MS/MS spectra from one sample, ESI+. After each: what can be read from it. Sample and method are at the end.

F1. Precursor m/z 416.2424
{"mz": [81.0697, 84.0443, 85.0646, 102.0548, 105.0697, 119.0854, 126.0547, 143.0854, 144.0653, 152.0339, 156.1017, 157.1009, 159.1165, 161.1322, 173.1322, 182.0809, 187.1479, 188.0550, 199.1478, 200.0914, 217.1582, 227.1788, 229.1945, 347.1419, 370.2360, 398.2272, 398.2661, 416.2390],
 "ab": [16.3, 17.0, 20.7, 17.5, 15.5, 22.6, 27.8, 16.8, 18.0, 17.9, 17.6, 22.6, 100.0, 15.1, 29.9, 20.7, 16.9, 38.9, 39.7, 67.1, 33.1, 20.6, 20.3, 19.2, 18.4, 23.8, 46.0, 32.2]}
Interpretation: Likely formula C24H33NO5 ([M+H]+, ion C24H34NO5+). Confidence 0.94. It comes off at 6.4 min.

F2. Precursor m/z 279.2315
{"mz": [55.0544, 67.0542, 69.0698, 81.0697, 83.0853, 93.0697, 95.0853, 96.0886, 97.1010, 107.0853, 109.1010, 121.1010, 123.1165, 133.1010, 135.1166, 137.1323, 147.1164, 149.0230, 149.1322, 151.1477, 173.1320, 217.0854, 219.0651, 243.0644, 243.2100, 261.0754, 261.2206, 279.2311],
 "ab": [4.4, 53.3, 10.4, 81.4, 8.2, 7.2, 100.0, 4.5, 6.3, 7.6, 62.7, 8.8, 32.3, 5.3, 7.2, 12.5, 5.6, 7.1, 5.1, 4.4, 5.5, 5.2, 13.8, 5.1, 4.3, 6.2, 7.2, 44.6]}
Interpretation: Composition C18H31O2+; not identified further. Likely class: Fatty Acyls. Confidence 1.00. It comes off at 6.3 min.

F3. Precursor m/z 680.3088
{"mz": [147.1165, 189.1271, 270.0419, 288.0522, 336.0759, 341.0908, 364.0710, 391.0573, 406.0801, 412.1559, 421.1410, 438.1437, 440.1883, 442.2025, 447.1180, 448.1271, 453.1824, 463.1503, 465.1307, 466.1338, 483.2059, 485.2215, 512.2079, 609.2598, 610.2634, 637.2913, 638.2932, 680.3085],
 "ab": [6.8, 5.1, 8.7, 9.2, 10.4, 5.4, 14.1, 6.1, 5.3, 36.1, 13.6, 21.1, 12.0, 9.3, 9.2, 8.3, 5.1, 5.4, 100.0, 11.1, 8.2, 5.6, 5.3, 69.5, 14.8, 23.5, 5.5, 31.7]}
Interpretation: Unknown. It comes off at 6.2 min.

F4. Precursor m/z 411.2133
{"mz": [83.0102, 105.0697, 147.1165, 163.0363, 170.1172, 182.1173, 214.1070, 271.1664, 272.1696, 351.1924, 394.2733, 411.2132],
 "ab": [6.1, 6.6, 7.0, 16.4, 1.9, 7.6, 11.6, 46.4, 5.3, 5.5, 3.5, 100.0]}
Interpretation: Likely formula C23H32O5 ([M+Na]+, ion C23H32NaO5+). Confidence 0.91. It comes off at 6.4 min.
Chance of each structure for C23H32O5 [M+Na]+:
Tricycloalternarene b, CC(=O)OCC(C)=CCCC(C)C1=CCC2(C)OC3=C(CC12)C(=O)C(O)CC3 0.11
something else 0.89

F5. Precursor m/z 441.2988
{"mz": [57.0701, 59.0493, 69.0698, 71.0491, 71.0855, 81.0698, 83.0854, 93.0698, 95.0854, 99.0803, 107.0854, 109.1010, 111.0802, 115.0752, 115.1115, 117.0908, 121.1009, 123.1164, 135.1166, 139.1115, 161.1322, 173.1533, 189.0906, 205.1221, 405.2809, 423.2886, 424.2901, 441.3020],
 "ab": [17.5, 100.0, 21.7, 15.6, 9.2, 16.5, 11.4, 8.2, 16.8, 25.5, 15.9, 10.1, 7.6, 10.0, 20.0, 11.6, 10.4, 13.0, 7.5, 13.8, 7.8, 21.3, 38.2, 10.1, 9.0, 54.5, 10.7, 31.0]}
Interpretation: Composition C28H41O4+; not identified further. Confidence 0.93. It comes off at 6.2 min.

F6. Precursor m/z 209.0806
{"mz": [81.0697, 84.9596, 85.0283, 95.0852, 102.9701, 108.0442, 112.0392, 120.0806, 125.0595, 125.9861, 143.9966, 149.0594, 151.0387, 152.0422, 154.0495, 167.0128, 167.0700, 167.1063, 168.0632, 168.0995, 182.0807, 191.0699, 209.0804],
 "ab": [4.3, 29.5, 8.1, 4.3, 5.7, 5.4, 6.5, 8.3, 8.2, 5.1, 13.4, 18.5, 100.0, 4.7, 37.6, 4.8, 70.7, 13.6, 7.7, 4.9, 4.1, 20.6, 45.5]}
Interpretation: Likely formula C11H12O4 ([M+H]+, ion C11H13O4+). Confidence 0.95. It comes off at 6.3 min.
Chance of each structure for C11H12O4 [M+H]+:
Cc1cc(O)cc2c1C(=O)CC(C)(O)O2 (in silico) 0.06
1-(2,4-dihydroxy-6-methylphenyl)butane-1,3-dione, CC(=O)CC(=O)c1c(C)cc(O)cc1O 0.05
2,5-dihydroxy-2,8-dimethyl-3H-chromen-4-one, Cc1ccc(O)c2c1OC(C)(O)CC2=O 0.04
something else 0.85

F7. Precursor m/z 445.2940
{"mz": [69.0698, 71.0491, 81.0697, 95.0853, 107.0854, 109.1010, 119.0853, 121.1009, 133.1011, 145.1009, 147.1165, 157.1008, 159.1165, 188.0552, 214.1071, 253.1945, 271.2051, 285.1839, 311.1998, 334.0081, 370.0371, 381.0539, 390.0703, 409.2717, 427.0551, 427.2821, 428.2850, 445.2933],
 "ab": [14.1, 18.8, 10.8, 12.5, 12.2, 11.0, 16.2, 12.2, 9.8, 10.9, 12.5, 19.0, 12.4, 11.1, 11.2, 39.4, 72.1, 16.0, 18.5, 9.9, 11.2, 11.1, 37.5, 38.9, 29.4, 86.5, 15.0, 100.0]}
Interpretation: Composition C27H41O5+; not identified further. Likely class: Steroids and steroid derivatives. Confidence 1.00. It comes off at 6.4 min.

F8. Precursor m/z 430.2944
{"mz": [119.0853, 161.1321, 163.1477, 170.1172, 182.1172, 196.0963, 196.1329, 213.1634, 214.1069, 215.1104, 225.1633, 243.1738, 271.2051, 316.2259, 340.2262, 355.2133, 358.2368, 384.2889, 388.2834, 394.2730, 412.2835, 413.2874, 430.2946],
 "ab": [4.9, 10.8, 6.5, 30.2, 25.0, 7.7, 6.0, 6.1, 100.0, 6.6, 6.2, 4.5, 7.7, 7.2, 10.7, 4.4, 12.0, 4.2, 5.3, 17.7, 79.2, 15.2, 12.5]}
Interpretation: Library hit: CCC(C)c1c(O)c(C(=O)C2C3C(C)CC(C)CC3C=CC2C2(C)OC2C)c(O)n1C; C26H39NO4; [M+H]+. It comes off at 6.4 min.

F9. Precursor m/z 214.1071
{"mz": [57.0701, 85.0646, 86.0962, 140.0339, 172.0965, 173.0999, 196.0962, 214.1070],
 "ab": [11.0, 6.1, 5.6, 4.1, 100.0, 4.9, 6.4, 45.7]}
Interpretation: Composition C10H16NO4+; not identified further. Confidence 1.00. It comes off at 6.2 min.

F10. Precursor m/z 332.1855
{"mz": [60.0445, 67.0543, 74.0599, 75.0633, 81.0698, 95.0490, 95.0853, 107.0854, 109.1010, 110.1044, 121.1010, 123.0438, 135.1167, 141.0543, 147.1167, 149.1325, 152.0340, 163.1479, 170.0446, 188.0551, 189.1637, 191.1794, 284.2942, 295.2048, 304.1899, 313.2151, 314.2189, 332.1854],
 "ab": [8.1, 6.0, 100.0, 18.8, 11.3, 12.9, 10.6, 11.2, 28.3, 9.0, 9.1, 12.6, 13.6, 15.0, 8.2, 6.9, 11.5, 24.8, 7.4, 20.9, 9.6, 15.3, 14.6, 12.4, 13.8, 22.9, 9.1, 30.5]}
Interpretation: Composition C19H26NO4+; not identified further. Confidence 0.94. It comes off at 6.4 min.

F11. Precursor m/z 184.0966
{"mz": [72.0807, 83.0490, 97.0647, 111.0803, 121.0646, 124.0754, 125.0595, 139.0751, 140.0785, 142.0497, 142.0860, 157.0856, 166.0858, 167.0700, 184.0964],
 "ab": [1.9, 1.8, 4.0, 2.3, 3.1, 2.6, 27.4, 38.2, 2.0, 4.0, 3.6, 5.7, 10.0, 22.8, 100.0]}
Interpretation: Likely formula C9H13NO3 ([M+H]+, ion C9H14NO3+). Confidence 0.93. It comes off at 6.3 min.
Chance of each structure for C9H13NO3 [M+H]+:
3-Aipta, CC(=O)C1=C(O)C(C(C)C)NC1=O 0.15
something else 0.85

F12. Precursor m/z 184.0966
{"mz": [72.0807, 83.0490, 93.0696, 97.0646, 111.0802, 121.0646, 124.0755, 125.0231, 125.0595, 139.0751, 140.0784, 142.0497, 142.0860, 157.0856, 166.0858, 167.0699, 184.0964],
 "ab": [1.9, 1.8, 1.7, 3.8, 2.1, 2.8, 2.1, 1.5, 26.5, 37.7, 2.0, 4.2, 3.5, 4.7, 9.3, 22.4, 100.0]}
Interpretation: Likely formula C9H13NO3 ([M+H]+, ion C9H14NO3+). Confidence 0.93. It comes off at 6.4 min.
Chance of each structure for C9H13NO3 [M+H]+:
3-Aipta, CC(=O)C1=C(O)C(C(C)C)NC1=O 0.15
something else 0.85

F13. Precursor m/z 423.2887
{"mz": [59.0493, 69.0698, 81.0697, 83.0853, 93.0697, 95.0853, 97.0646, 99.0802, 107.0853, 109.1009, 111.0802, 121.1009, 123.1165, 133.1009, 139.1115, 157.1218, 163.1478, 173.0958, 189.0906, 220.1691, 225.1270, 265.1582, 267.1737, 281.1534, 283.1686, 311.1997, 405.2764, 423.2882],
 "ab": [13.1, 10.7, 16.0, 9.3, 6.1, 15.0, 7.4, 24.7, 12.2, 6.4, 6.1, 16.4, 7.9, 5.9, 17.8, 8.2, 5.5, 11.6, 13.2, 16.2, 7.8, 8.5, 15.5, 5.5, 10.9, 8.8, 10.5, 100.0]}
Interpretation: Ion formula probably C28H39O3+. Confidence 0.83. It comes off at 6.2 min.

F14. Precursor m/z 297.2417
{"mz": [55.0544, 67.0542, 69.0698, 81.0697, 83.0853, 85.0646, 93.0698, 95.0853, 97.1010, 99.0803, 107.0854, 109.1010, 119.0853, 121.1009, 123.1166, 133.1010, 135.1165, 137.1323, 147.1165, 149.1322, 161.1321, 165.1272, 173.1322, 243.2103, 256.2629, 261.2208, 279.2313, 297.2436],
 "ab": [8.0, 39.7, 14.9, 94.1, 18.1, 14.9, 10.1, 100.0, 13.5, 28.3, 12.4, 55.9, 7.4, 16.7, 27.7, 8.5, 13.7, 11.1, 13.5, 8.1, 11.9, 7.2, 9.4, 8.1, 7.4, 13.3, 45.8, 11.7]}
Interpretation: Composition C18H33O3+; not identified further. Confidence 1.00. It comes off at 6.2 min.

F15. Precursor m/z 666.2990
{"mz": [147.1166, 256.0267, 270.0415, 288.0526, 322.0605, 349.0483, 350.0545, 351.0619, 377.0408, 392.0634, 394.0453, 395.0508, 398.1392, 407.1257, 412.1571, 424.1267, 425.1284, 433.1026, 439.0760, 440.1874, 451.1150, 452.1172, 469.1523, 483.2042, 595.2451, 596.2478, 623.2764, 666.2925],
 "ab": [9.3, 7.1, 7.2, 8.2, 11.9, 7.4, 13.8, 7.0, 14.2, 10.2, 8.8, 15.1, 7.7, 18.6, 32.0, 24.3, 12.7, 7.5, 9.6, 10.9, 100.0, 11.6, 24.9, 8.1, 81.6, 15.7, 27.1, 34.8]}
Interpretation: Not annotated. It comes off at 6.2 min.

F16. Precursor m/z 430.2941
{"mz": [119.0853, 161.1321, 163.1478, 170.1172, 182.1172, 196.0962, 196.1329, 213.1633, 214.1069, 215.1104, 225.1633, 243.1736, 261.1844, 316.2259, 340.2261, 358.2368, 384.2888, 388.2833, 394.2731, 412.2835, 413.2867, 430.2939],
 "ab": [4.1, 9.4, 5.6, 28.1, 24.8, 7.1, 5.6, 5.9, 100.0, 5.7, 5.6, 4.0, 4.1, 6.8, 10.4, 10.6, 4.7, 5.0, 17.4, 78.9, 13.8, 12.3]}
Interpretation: C26H39NO4, [M+H]+, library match (level 2). SMILES CCC(C)c1c(O)c(C(=O)C2C3C(C)CC(C)CC3C=CC2C2(C)OC2C)c(O)n1C. It comes off at 6.2 min.

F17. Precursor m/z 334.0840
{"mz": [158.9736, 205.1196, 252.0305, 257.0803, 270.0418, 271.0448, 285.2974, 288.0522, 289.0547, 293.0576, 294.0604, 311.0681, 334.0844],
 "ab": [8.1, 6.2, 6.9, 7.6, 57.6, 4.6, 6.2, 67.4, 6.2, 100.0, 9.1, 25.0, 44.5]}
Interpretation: No annotation. It comes off at 6.3 min.

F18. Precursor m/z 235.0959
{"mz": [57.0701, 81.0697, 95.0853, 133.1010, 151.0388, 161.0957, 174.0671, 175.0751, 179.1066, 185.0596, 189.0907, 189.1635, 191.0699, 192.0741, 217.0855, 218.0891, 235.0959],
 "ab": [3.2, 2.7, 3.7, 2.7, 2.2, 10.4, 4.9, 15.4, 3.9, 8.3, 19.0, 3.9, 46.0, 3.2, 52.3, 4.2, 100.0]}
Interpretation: Likely formula C13H14O4 ([M+H]+, ion C13H15O4+). Confidence 0.84. It comes off at 6.4 min.

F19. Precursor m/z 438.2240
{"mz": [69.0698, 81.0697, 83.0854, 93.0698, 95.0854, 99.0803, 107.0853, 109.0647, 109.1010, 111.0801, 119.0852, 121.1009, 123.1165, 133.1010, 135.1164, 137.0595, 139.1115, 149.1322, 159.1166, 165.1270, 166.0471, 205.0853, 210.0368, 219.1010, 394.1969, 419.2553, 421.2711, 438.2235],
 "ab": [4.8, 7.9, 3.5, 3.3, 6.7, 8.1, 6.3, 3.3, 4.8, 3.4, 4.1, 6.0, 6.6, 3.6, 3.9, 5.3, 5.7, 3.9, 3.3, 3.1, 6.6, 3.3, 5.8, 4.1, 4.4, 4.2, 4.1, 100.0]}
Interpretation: Likely formula C24H33NO5 ([M+Na]+, ion C24H33NNaO5+). Confidence 0.95. It comes off at 6.2 min.

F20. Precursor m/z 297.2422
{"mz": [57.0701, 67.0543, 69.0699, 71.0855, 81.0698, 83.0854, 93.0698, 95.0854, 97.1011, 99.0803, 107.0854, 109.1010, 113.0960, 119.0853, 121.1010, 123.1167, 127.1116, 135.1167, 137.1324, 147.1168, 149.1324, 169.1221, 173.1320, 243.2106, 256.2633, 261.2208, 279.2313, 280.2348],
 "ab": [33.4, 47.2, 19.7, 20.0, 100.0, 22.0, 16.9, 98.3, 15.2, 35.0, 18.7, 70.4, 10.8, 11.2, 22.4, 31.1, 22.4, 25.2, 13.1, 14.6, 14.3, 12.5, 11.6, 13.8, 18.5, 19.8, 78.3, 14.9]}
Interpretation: Composition C18H33O3+; not identified further. Confidence 1.00. It comes off at 6.4 min.

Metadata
Organism: Alternaria
MS platform: Q Exactive
Run details: extract: ethyl acetate; time: 3 weeks; material: fungal culture extract; method: C18 reverse phase, positive ESI, Q Exactive
Project: Chemical and Genetic Fungal Diversity
